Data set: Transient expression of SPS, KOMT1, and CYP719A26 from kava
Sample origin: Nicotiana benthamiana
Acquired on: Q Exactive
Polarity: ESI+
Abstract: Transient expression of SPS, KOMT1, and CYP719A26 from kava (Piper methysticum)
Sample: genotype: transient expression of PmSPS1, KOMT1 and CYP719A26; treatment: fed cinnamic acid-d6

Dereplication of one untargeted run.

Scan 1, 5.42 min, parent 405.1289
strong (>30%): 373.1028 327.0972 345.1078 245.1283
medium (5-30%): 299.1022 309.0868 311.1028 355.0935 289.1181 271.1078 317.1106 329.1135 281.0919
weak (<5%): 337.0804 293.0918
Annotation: C19H21N2O8+; most likely C19H20N2O8 as [M+H]+. No structure assigned. (p = 0.86).
Fragment ions: m/z 373.1028 C18H17N2O7+; m/z 345.1078 C17H17N2O6+; m/z 329.1135 C17H17N2O5+; m/z 327.0972 C17H15N2O5+; m/z 311.1028 C17H15N2O4+; m/z 309.0868 C17H13N2O4+; m/z 299.1022 C16H15N2O4+; m/z 293.0918 C17H13N2O3+; m/z 289.1181 C15H17N2O4+; m/z 281.0919 C16H13N2O3+; m/z 271.1078 C15H15N2O3+; m/z 245.1283 C14H17N2O2+

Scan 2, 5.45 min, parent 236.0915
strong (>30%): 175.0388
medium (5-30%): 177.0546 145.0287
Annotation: The ion is C12H14NO4+. (p = 0.98).
Fragment ions: m/z 177.0546 C10H9O3+; m/z 175.0388 C10H7O3+; m/z 145.0287 C9H5O2+

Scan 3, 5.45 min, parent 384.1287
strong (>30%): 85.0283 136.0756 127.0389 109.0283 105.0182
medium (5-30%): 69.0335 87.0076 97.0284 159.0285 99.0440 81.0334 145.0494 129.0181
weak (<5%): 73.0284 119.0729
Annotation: The ion is C17H22NO9+. (p = 0.97).
Fragment ions: m/z 159.0285 C6H7O5+; m/z 145.0494 C6H9O4+; m/z 136.0756 C8H10NO+; m/z 129.0181 C5H5O4+; m/z 127.0389 C6H7O3+; m/z 109.0283 C6H5O2+; m/z 105.0182 C3H5O4+; m/z 99.0440 C5H7O2+; m/z 97.0284 C5H5O2+; m/z 87.0076 C3H3O3+; m/z 85.0283 C4H5O2+; m/z 81.0334 C5H5O+; m/z 73.0284 C3H5O2+; m/z 69.0335 C4H5O+
